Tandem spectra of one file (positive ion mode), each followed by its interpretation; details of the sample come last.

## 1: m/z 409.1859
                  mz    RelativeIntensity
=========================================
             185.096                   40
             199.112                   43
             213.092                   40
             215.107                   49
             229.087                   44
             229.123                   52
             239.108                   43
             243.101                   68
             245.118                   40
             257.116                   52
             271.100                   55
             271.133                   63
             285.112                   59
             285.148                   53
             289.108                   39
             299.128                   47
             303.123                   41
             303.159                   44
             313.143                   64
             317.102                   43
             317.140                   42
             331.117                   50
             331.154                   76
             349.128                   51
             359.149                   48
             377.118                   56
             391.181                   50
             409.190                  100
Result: Ion C21H29O8+, likely [M+H]+ of C21H28O8; structure open. (p = 0.94). Elutes at 6.5 min.
Assigned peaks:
- m/z 185.096 C13H13O+
- m/z 199.112 C14H15O+
- m/z 213.092 C14H13O2+
- m/z 215.107 C14H15O2+
- m/z 229.087 C14H13O3+
- m/z 229.123 C15H17O2+
- m/z 245.118 C15H17O3+
- m/z 271.133 C17H19O3+
- m/z 289.108 C16H17O5+
- m/z 299.128 C18H19O4+
- m/z 303.123 C17H19O5+
- m/z 317.140 C18H21O5+
- m/z 331.154 C19H23O5+
- m/z 359.149 C20H23O6+
- m/z 409.190 C21H29O8+ precursor

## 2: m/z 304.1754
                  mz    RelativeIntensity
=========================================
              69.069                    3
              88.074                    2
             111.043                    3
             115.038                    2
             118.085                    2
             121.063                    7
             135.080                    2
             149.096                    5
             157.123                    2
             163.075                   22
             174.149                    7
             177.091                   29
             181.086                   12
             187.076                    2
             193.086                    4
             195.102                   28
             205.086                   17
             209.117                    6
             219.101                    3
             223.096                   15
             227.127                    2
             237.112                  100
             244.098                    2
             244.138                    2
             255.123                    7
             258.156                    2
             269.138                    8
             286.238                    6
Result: Ion C14H26NO6+, likely [M+NH4]+ of C14H22O6; structure open. (p = 0.98). Elutes at 6.6 min.
Assigned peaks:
- m/z 149.096 C10H13O+
- m/z 163.075 C10H11O2+
- m/z 174.149 C9H20NO2+
- m/z 177.091 C11H13O2+
- m/z 193.086 C11H13O3+
- m/z 195.102 C11H15O3+
- m/z 205.086 C12H13O3+
- m/z 209.117 C12H17O3+
- m/z 223.096 C12H15O4+
- m/z 237.112 C13H17O4+
- m/z 255.123 C13H19O5+

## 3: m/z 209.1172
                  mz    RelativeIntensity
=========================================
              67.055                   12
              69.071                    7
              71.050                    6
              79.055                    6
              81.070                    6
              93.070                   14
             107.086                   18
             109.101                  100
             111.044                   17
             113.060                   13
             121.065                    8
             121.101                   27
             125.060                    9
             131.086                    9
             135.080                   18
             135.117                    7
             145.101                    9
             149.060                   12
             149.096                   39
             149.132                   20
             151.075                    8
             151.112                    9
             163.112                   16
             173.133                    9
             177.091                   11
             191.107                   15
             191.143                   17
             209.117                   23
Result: Composition C12H17O3+; not identified further. (p = 0.99). Elutes at 6.6 min.
Assigned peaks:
- m/z 67.055 C5H7+
- m/z 69.071 C5H9+
- m/z 71.050 C4H7O+
- m/z 79.055 C6H7+
- m/z 81.070 C6H9+
- m/z 93.070 C7H9+
- m/z 107.086 C8H11+
- m/z 109.101 C8H13+
- m/z 111.044 C6H7O2+
- m/z 113.060 C6H9O2+
- m/z 121.065 C8H9O+
- m/z 121.101 C9H13+
- m/z 125.060 C7H9O2+
- m/z 131.086 C10H11+
- m/z 135.080 C9H11O+
- m/z 135.117 C10H15+
- m/z 145.101 C11H13+
- m/z 149.060 C9H9O2+
- m/z 149.096 C10H13O+
- m/z 151.075 C9H11O2+
- m/z 151.112 C10H15O+
- m/z 163.112 C11H15O+
- m/z 177.091 C11H13O2+
- m/z 191.107 C12H15O2+
- m/z 209.117 C12H17O3+ precursor

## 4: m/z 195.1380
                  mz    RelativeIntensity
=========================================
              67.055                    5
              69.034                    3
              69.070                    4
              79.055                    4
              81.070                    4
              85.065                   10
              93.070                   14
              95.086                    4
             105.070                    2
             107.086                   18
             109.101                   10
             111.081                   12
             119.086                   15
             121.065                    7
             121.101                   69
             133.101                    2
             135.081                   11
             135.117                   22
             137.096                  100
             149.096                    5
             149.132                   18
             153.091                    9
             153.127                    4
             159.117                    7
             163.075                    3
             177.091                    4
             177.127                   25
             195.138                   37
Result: Composition C12H19O2+; not identified further. (p = 1.00). Elutes at 6.6 min.
Assigned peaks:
- m/z 67.055 C5H7+
- m/z 69.070 C5H9+
- m/z 79.055 C6H7+
- m/z 85.065 C5H9O+
- m/z 93.070 C7H9+
- m/z 95.086 C7H11+
- m/z 107.086 C8H11+
- m/z 109.101 C8H13+
- m/z 111.081 C7H11O+
- m/z 119.086 C9H11+
- m/z 121.065 C8H9O+
- m/z 121.101 C9H13+
- m/z 135.081 C9H11O+
- m/z 135.117 C10H15+
- m/z 137.096 C9H13O+
- m/z 149.096 C10H13O+
- m/z 149.132 C11H17+
- m/z 153.091 C9H13O2+
- m/z 159.117 C12H15+
- m/z 177.127 C12H17O+
- m/z 195.138 C12H19O2+ precursor

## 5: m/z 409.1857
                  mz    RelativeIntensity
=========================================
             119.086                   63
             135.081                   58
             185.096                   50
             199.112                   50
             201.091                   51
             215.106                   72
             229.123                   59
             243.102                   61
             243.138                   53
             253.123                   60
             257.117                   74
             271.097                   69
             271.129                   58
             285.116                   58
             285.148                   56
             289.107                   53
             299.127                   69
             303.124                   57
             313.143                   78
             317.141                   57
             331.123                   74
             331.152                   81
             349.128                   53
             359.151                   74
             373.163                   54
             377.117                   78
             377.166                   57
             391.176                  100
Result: Composition C21H29O8+; not identified further. (p = 0.98). Elutes at 6.7 min.
Assigned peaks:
- m/z 119.086 C9H11+
- m/z 135.081 C9H11O+
- m/z 185.096 C13H13O+
- m/z 199.112 C14H15O+
- m/z 201.091 C13H13O2+
- m/z 215.106 C14H15O2+
- m/z 229.123 C15H17O2+
- m/z 243.102 C15H15O3+
- m/z 257.117 C16H17O3+
- m/z 289.107 C16H17O5+
- m/z 303.124 C17H19O5+
- m/z 391.176 C21H27O7+

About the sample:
Source given for the study: dissolved organic matter
Instrument: Q Exactive Plus
Preparation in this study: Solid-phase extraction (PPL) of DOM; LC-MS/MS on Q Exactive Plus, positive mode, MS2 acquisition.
Material: dissolved organic matter, PPL extract
Data set: NIOZ data for DOM interlaboratory study
